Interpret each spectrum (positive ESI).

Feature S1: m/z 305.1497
112.076  100.0 [C6H10NO+ (loss of C10H11NO3)]
113.079  4.4
208.097  17.5 [C11H14NO3+ (loss of C5H7NO)]
259.145  11.0 [C15H19N2O2+ (loss of CH2O2)]
305.149  44.5 [precursor]
Which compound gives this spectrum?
Composition C16H21N2O4+; not identified further. Class: Carboxylic acids and derivatives. Eluted at 120 s.

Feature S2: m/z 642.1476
213.124  12.1
313.049  4.4
331.060  6.1
354.051  32.1
355.058  6.0
372.062  11.5
383.054  4.6
426.037  8.5
486.142  45.4
487.145  6.3
496.126  73.3
497.131  9.4
514.136  4.1
538.137  4.0
562.137  12.7
564.116  6.5
570.161  11.3 [C28H19F3N9O2+ (loss of C2O3)]
580.147  53.4
581.150  9.2
582.127  40.6
583.130  5.9
598.157  36.7 [C29H19F3N9O3+ (loss of CO2)]
599.160  8.3
606.127  44.9 [C30H15F3N9O3+ (loss of 2 H2O)]
607.130  8.9
624.137  68.6 [C30H17F3N9O4+ (loss of H2O)]
625.141  13.6
642.148  100.0 [precursor]
Which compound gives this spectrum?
C30H19F3N9O5+ fits the precursor and fragments; [M+H]+ of C30H18F3N9O5. Structure not assigned. Eluted at 147 s.

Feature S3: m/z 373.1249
148.076  4.6 [C9H10NO+]
150.019  12.9 [C7H4NO3+]
176.071  9.6 [C10H10NO2+ (loss of C5H11NO7)]
192.066  6.6 [C10H10NO3+ (loss of C5H11NO6)]
194.081  4.6 [C10H12NO3+ (loss of C5H9NO6)]
197.165  4.2
203.082  5.4 [C11H11N2O2+ (loss of C4H10O7)]
206.082  6.6 [C11H12NO3+ (loss of C4H9NO6)]
210.076  5.1 [C10H12NO4+ (loss of C5H9NO5)]
221.093  8.7 [C11H13N2O3+ (loss of C4H8O6)]
228.087  6.8 [C10H14NO5+ (loss of C5H7NO4)]
239.103  18.3 [C11H15N2O4+ (loss of C4H6O5)]
256.082  12.6 [C11H14NO6+ (loss of C4H7NO3)]
257.114  4.0 [C11H17N2O5+ (loss of C4H4O4)]
275.124  10.7 [C11H19N2O6+ (loss of C4H2O3)]
293.114  4.2 [C14H17N2O5+ (loss of CH4O4)]
319.093  100.0 [C15H15N2O6+ (loss of 3 H2O)]
320.096  11.3
327.155  4.4
337.104  83.6 [C15H17N2O7+ (loss of 2 H2O)]
338.107  9.1
355.114  7.3 [C15H19N2O8+ (loss of H2O)]
373.122  4.3 [precursor]
Annotation?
Likely formula C15H20N2O9 ([M+H]+, ion C15H21N2O9+). Eluted at 127 s.

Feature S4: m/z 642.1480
313.049  5.7
331.060  6.4 [C20H11O5+]
354.052  31.9 [C7H16NO15+]
355.056  4.2
372.062  16.0 [C7H18NO16+]
383.054  6.3
426.037  7.7
486.142  46.7
487.144  7.1
496.126  66.8
497.130  11.5
538.137  6.0 [C21H26F2NO13+ (loss of C3H4O4)]
556.147  4.4 [C21H28F2NO14+ (loss of C3H2O3)]
562.137  15.0 [C23H26F2NO13+ (loss of CH4O4)]
564.116  10.6 [C22H24F2NO14+ (loss of C2H6O3)]
570.163  10.9 [C22H30F2NO14+ (loss of C2O3)]
580.148  53.1 [C23H28F2NO14+ (loss of CH2O3)]
581.150  11.3
582.127  38.4 [C22H26F2NO15+ (loss of C2H4O2)]
583.129  9.3
588.116  5.4 [C24H24F2NO14+ (loss of 3 H2O)]
598.158  36.9 [C23H30F2NO15+ (loss of CO2)]
599.162  8.5
606.127  40.6 [C24H26F2NO15+ (loss of 2 H2O)]
607.130  9.4
624.137  69.9 [C24H28F2NO16+ (loss of H2O)]
625.140  15.4
642.148  100.0 [precursor]
Which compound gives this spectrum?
Formula only (level 4): ion C24H30F2NO17+; adduct uncertain. Eluted at 125 s.

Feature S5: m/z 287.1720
116.071  5.2 [C5H10NO2+ (loss of C7H13N3O2)]
128.082  8.8 [C5H10N3O+ (loss of C7H13NO3)]
156.077  15.7 [C6H10N3O2+ (loss of C6H13NO2)]
168.102  5.9 [C9H14NO2+ (loss of C3H9N3O2)]
174.088  66.9 [C6H12N3O3+ (loss of C6H11NO)]
181.134  10.7 [C10H17N2O+ (loss of C2H6N2O3)]
224.140  4.1 [C11H18N3O2+ (loss of CH5NO2)]
227.140  45.4 [C11H19N2O3+ (loss of CH4N2O)]
228.124  6.2 [C11H18NO4+ (loss of CH5N3)]
228.143  3.1
240.170  2.7
269.162  6.8 [C12H21N4O3+ (loss of H2O)]
287.172  100.0 [precursor]
Which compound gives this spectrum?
Likely formula C12H22N4O4 ([M+H]+, ion C12H23N4O4+). Class: Carboxylic acids and derivatives. Eluted at 134 s.

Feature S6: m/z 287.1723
112.087  10.3 [C5H10N3+ (loss of C7H13NO4)]
114.066  2.2 [C4H8N3O+ (loss of C8H15NO3)]
115.087  2.4 [C5H11N2O+ (loss of C7H12N2O3)]
116.071  4.3 [C5H10NO2+ (loss of C7H13N3O2)]
127.087  1.4 [C6H11N2O+ (loss of C6H12N2O3)]
128.071  1.8 [C6H10NO2+ (loss of C6H13N3O2)]
130.065  3.5 [C9H8N+ (loss of C3H15N3O4)]
132.066  1.6 [C5H10NO3+ (loss of C7H13N3O)]
142.123  1.4 [C8H16NO+ (loss of C4H7N3O3)]
152.046  3.4 [C6H6N3O2+ (loss of C6H17NO2)]
158.092  3.3 [C6H12N3O2+ (loss of C6H11NO2)]
174.088  3.8 [C6H12N3O3+ (loss of C6H11NO)]
175.119  4.0 [C6H15N4O2+ (loss of C6H8O2)]
182.045  3.2
184.133  3.8 [C10H18NO2+ (loss of C2H5N3O2)]
185.165  3.7 [C10H21N2O+ (loss of C2H2N2O3)]
198.076  2.5 [C9H12NO4+ (loss of C3H11N3)]
200.055  1.8
200.128  2.6 [C10H18NO3+ (loss of C2H5N3O)]
227.139  6.3 [C11H19N2O3+ (loss of CH4N2O)]
228.124  10.2 [C11H18NO4+ (loss of CH5N3)]
241.134  1.5
242.150  1.7 [C11H20N3O3+ (loss of CH3NO)]
243.182  1.6 [C11H23N4O2+ (loss of CO2)]
252.135  2.0 [C12H18N3O3+ (loss of H2O + NH3)]
269.104  3.5
270.146  2.0 [C12H20N3O4+ (loss of NH3)]
287.172  100.0 [precursor]
Annotation?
Likely formula C12H22N4O4 ([M+H]+, ion C12H23N4O4+). Class: Carboxylic acids and derivatives. Eluted at 123 s.

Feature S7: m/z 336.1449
103.039  6.6 [C4H7O3+]
104.053  8.3
115.039  11.5 [C5H7O3+]
120.081  39.3 [C8H10N+]
126.055  6.1 [C6H8NO2+]
128.071  7.3 [C6H10NO2+]
132.102  8.2 [C6H14NO2+]
142.087  13.3 [C7H12NO2+ (loss of C10H10O4)]
148.062  5.6
166.087  10.6 [C9H12NO2+ (loss of C8H10O4)]
171.066  5.4 [C8H11O4+ (loss of C9H11NO2)]
178.087  20.3 [C10H12NO2+ (loss of C7H10O4)]
187.060  7.3 [C8H11O5+ (loss of C9H11NO)]
198.076  11.9 [C9H12NO4+ (loss of C8H10O2)]
200.074  6.5
200.092  22.4 [C9H14NO4+ (loss of C8H8O2)]
204.125  19.2
205.101  9.8 [C16H13+ (loss of CH9NO6)]
216.102  100.0 [C13H14NO2+ (loss of C4H8O4)]
217.106  10.0
218.103  16.2 [C9H16NO5+ (loss of C8H6O)]
244.097  51.5 [C14H14NO3+ (loss of C3H8O3)]
245.101  5.3
245.129  7.7
262.108  9.4 [C14H16NO4+ (loss of C3H6O2)]
291.171  5.2
302.161  7.1
336.145  25.2 [precursor]
Best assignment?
Composition C17H22NO6+; not identified further. Class: Carboxylic acids and derivatives. Eluted at 175 s.

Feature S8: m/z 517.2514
114.092  29.1 [C6H12NO+]
128.107  21.1 [C7H14NO+]
145.134  74.3 [C7H17N2O+]
155.118  100.0 [C8H15N2O+]
156.122  5.7
199.108  5.1 [C9H15N2O3+]
217.119  54.2 [C9H17N2O4+]
223.108  4.7 [C11H15N2O3+]
265.119  42.8 [C13H17N2O4+]
283.129  13.4 [C13H19N2O5+]
301.140  49.6 [C13H21N2O6+]
302.143  5.0
309.109  10.9 [C14H17N2O6+]
327.119  61.2 [C14H19N2O7+ (loss of C8H18N2O3)]
328.123  6.7
345.130  27.8 [C14H21N2O8+ (loss of C8H16N2O2)]
383.230  5.6 [C18H31N4O5+ (loss of C4H6O5)]
421.209  4.1
422.192  4.2 [C20H28N3O7+ (loss of C2H9NO3)]
439.220  6.7 [C20H31N4O7+ (loss of C2H6O3)]
457.230  5.8 [C20H33N4O8+ (loss of C2H4O2)]
463.220  11.5 [C22H31N4O7+ (loss of 3 H2O)]
481.230  28.4 [C22H33N4O8+ (loss of 2 H2O)]
482.233  6.0
499.241  36.6 [C22H35N4O9+ (loss of H2O)]
500.244  7.2
Identity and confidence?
Likely formula C22H36N4O10 ([M+H]+, ion C22H37N4O10+). Eluted at 150 s.
Candidates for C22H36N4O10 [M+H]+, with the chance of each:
  0.14 CC(=O)NCCCCCNC(=O)C(O)(CC(=O)O)CC(=O)NCCCCCN(O)C(=O)C=CC(=O)O (in silico)
  0.86 none of these

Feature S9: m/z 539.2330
167.116  20.0 [C7H16N2NaO+]
177.100  13.5 [C8H14N2NaO+]
237.121  14.9 [C10H18N2NaO3+]
263.101  8.9 [C11H16N2NaO4+]
281.111  13.8 [C11H18N2NaO5+]
323.122  29.3 [C13H20N2NaO6+]
349.102  5.1 [C14H18N2NaO7+ (loss of C8H18N2O3)]
367.112  4.0 [C14H20N2NaO8+ (loss of C8H16N2O2)]
395.107  90.7 [C15H20N2NaO9+ (loss of C7H16N2O)]
396.110  11.9
539.233  100.0 [precursor]
What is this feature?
Likely formula C22H36N4O10 ([M+Na]+, ion C22H36N4NaO10+). Eluted at 151 s.
Candidates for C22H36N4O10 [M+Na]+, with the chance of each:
  0.12 CC(=O)NCCCCCNC(=O)C(O)(CC(=O)O)CC(=O)NCCCCCN(O)C(=O)C=CC(=O)O (in silico)
  0.88 none of these

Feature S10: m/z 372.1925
120.081  4.2 [C8H10N+]
128.071  22.7 [C6H10NO2+]
132.081  27.4 [C9H10N+]
201.139  100.0 [C13H17N2+ (loss of C7H9NO4)]
202.142  7.6
213.124  8.1 [C10H17N2O3+ (loss of C10H9NO)]
215.139  4.5 [C10H19N2O3+ (loss of C10H7NO)]
229.134  49.8 [C14H17N2O+ (loss of C6H9NO3)]
230.137  4.9
257.129  54.6 [C15H17N2O2+ (loss of C5H9NO2)]
258.133  5.9
275.140  26.8 [C15H19N2O3+ (loss of C5H7NO)]
372.193  6.1 [precursor]
Best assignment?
Likely formula C20H25N3O4 ([M+H]+, ion C20H26N3O4+). Class: Carboxylic acids and derivatives. Eluted at 171 s.

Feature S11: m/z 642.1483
129.102  4.5
313.049  7.6
337.049  6.9
339.065  11.1
354.052  27.4 [C7H16NO15+]
355.058  9.7
372.062  14.5 [C7H18NO16+]
426.036  8.4
486.142  42.0
487.145  7.3
496.127  65.3
497.128  10.4
538.137  5.5 [C21H26F2NO13+ (loss of C3H4O4)]
562.137  15.7 [C23H26F2NO13+ (loss of CH4O4)]
564.116  10.2 [C22H24F2NO14+ (loss of C2H6O3)]
570.163  13.9 [C22H30F2NO14+ (loss of C2O3)]
580.147  51.0 [C23H28F2NO14+ (loss of CH2O3)]
581.152  12.7
582.127  39.4 [C22H26F2NO15+ (loss of C2H4O2)]
583.130  12.0
588.117  5.4 [C24H24F2NO14+ (loss of 3 H2O)]
598.158  34.8 [C23H30F2NO15+ (loss of CO2)]
599.160  7.1
606.127  37.5 [C24H26F2NO15+ (loss of 2 H2O)]
607.130  9.6
624.137  72.6 [C24H28F2NO16+ (loss of H2O)]
625.140  18.0
642.148  100.0 [precursor]
What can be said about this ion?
The ion is best explained as C24H30F2NO17+. Eluted at 158 s.

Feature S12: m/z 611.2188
239.101  7.0 [C9H16N2NaO4+]
249.085  14.4 [C10H14N2NaO4+]
281.112  11.6 [C11H18N2NaO5+]
309.106  9.4 [C12H18N2NaO6+]
323.122  20.7 [C13H20N2NaO6+]
335.086  5.8 [C13H16N2NaO7+]
349.101  8.8 [C14H18N2NaO7+]
353.096  8.4 [C13H18N2NaO8+]
377.097  5.2 [C15H18N2NaO8+]
395.107  100.0 [C15H20N2NaO9+]
396.110  10.5
611.219  95.7 [precursor]
What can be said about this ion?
Likely formula C24H36N4O13 ([M+Na]+, ion C24H36N4NaO13+). Eluted at 159 s.

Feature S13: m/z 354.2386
167.155  100.0 [C10H19N2+ (loss of C8H13NO4)]
168.158  6.6
195.149  84.1 [C11H19N2O+ (loss of C7H13NO3)]
196.153  5.9
223.145  78.9 [C12H19N2O2+ (loss of C6H13NO2)]
224.148  6.7
257.186  24.4 [C13H25N2O3+ (loss of C5H7NO)]
354.239  15.9 [precursor]
Identity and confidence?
Likely formula C18H31N3O4 ([M+H]+, ion C18H32N3O4+). Class: Carboxylic acids and derivatives. Eluted at 162 s.

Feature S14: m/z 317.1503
107.049  1.3 [C7H7O+]
116.071  1.2 [C5H10NO2+]
123.092  1.1 [C7H11N2+ (loss of C10H10O4)]
136.076  10.0 [C8H10NO+ (loss of C9H11NO3)]
152.071  2.4 [C8H10NO2+ (loss of C9H11NO2)]
158.118  4.6 [C8H16NO2+ (loss of C9H5NO2)]
159.113  1.3 [C7H15N2O2+ (loss of C10H6O2)]
168.090  21.7 [C8H12N2O2+•]
169.098  1.4 [C8H13N2O2+ (loss of C9H8O2)]
171.113  2.3 [C8H15N2O2+ (loss of C9H6O2)]
232.133  1.4 [C14H18NO2+ (loss of C3H3NO2)]
244.121  1.4
249.160  5.8
253.975  3.1
254.067  1.8
271.145  7.1 [C16H19N2O2+ (loss of CH2O2)]
275.140  1.3 [C15H19N2O3+ (loss of C2H2O)]
277.155  23.3
299.140  1.2 [C17H19N2O3+ (loss of H2O)]
317.150  100.0 [precursor]
Best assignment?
Ion formula probably C17H21N2O4+. Eluted at 139 s.

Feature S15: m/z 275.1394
113.964  0.5
115.039  0.5 [C5H7O3+ (loss of C10H12N2)]
130.065  0.7 [C9H8N+ (loss of C6H11NO3)]
132.081  6.4 [C9H10N+ (loss of C6H9NO3)]
132.102  0.7 [C6H14NO2+ (loss of C9H5NO)]
140.071  1.6 [C7H10NO2+ (loss of C8H9NO)]
144.066  0.6 [C6H10NO3+ (loss of C9H9N)]
178.087  10.9 [C10H12NO2+ (loss of C5H7NO)]
179.090  0.6
186.077  0.9
193.930  2.0
201.139  2.6 [C13H17N2+ (loss of C2H2O3)]
202.087  1.0 [C12H12NO2+ (loss of C3H7NO)]
211.941  1.2
228.066  0.6
229.070  0.6
229.135  0.9 [C14H17N2O+ (loss of CH2O2)]
275.140  100.0 [precursor]
What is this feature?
Likely formula C15H18N2O3 ([M+H]+, ion C15H19N2O3+). Class: Carboxylic acids and derivatives. Eluted at 124 s.

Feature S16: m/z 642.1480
313.048  4.6
331.059  3.7 [C20H11O5+]
354.052  29.3 [C7H16NO15+]
355.057  7.4
372.062  15.2 [C7H18NO16+]
383.054  5.6
426.036  5.9
486.142  49.0
487.144  8.2
496.126  63.2
497.130  11.5
514.135  4.5
538.136  5.5 [C21H26F2NO13+ (loss of C3H4O4)]
562.136  15.4 [C23H26F2NO13+ (loss of CH4O4)]
564.115  9.5 [C22H24F2NO14+ (loss of C2H6O3)]
570.165  13.7 [C22H30F2NO14+ (loss of C2O3)]
580.147  52.7 [C23H28F2NO14+ (loss of CH2O3)]
581.149  12.6
582.127  43.2 [C22H26F2NO15+ (loss of C2H4O2)]
583.129  9.6
588.117  5.2 [C24H24F2NO14+ (loss of 3 H2O)]
598.158  33.9 [C23H30F2NO15+ (loss of CO2)]
599.161  7.8
606.127  41.9 [C24H26F2NO15+ (loss of 2 H2O)]
607.130  7.4
624.137  78.5 [C24H28F2NO16+ (loss of H2O)]
625.140  16.2
642.148  100.0 [precursor]
Best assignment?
Formula only (level 4): ion C24H30F2NO17+; adduct uncertain. Eluted at 142 s.

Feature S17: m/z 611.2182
239.101  9.2 [C9H16N2NaO4+]
249.085  17.0 [C10H14N2NaO4+]
281.111  7.7 [C11H18N2NaO5+]
309.106  8.8 [C12H18N2NaO6+]
323.122  22.8 [C13H20N2NaO6+]
335.086  6.3 [C13H16N2NaO7+]
349.101  7.8 [C14H18N2NaO7+]
353.096  7.2 [C13H18N2NaO8+]
367.112  4.2 [C14H20N2NaO8+]
377.097  4.5 [C15H18N2NaO8+]
395.107  88.8 [C15H20N2NaO9+]
396.110  10.9
611.218  100.0 [precursor]
Which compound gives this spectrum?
Likely formula C24H36N4O13 ([M+Na]+, ion C24H36N4NaO13+). Eluted at 172 s.

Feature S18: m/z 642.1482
331.059  6.9
339.065  6.1
354.052  30.1 [C7H16NO15+]
355.056  6.2
372.062  12.8 [C7H18NO16+]
380.031  4.5 [C8H14NO16+]
383.053  4.3
426.037  7.0
486.142  42.9
487.146  7.0
496.127  58.1
497.131  11.1
538.138  5.6 [C21H26F2NO13+ (loss of C3H4O4)]
562.138  9.7 [C23H26F2NO13+ (loss of CH4O4)]
564.115  9.9 [C22H24F2NO14+ (loss of C2H6O3)]
570.164  13.1 [C22H30F2NO14+ (loss of C2O3)]
580.148  60.9 [C23H28F2NO14+ (loss of CH2O3)]
581.151  10.9
582.127  43.9 [C22H26F2NO15+ (loss of C2H4O2)]
583.131  9.7
588.115  4.8 [C24H24F2NO14+ (loss of 3 H2O)]
598.158  41.5 [C23H30F2NO15+ (loss of CO2)]
599.160  9.9
606.127  37.5 [C24H26F2NO15+ (loss of 2 H2O)]
607.130  11.5
624.137  69.2 [C24H28F2NO16+ (loss of H2O)]
625.140  21.5
642.148  100.0 [precursor]
Best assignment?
Formula only (level 4): ion C24H30F2NO17+; adduct uncertain. Eluted at 152 s.

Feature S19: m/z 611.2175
239.101  8.6 [C9H16N2NaO4+]
249.085  16.0 [C10H14N2NaO4+]
281.111  8.6 [C11H18N2NaO5+]
309.106  10.6 [C12H18N2NaO6+]
323.122  22.9 [C13H20N2NaO6+]
335.086  5.8 [C13H16N2NaO7+]
349.101  6.7 [C14H18N2NaO7+]
353.096  7.7 [C13H18N2NaO8+]
367.112  4.2 [C14H20N2NaO8+]
377.096  4.6 [C15H18N2NaO8+]
395.107  89.6 [C15H20N2NaO9+]
396.110  9.5
495.207  3.8
551.192  3.6
611.218  100.0 [precursor]
What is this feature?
Likely formula C24H36N4O13 ([M+Na]+, ion C24H36N4NaO13+). Eluted at 167 s.

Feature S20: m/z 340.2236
167.155  100.0 [C10H19N2+ (loss of C7H11NO4)]
168.158  6.4
195.150  81.7 [C11H19N2O+ (loss of C6H11NO3)]
196.153  5.5
223.145  82.2 [C12H19N2O2+ (loss of C5H11NO2)]
224.148  5.8
243.171  26.7 [C12H23N2O3+ (loss of C5H7NO)]
295.166  4.6 [C15H23N2O4+ (loss of C2H7N)]
323.160  4.6
340.224  20.0 [precursor]
Best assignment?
Ion formula probably C17H30N3O4+. Eluted at 131 s.

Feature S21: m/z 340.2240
153.139  86.7 [C9H17N2+ (loss of C8H13NO4)]
154.142  5.6
181.134  75.3 [C10H17N2O+ (loss of C7H13NO3)]
182.137  4.9
209.129  100.0 [C11H17N2O2+ (loss of C6H13NO2)]
210.132  8.2
243.171  21.9 [C12H23N2O3+ (loss of C5H7NO)]
340.224  27.1 [precursor]
Annotation?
Likely formula C17H29N3O4 ([M+H]+, ion C17H30N3O4+). Eluted at 142 s.

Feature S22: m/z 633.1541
482.105  6.1
570.158  4.7
571.153  66.7 [C23H22F2N10O4P+ (loss of CH2O3)]
572.156  16.2
573.132  8.0 [C22H20F2N10O5P+ (loss of C2H4O2)]
596.135  6.1
597.132  100.0 [C24H20F2N10O5P+ (loss of 2 H2O)]
598.135  23.6
615.143  31.3 [C24H22F2N10O6P+ (loss of H2O)]
616.144  6.9
633.153  8.4 [precursor]
Identity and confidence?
Ion C24H24F2N10O7P+; neutral C24H23F2N10O7P, RDBE 18; structure open. Eluted at 151 s.

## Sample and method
Sample origin: Pseudomonas sp. GM48
Mass spectrometer: Q Exactive
Sample metadata: medium: R2A; method: C18 reverse phase, positive mode, Q Exactive; strain: Pseudomonas sp. GM48; material: culture supernatant; extract: methanol-water (1:1)
Title: Populus trees 153 microbial isolates
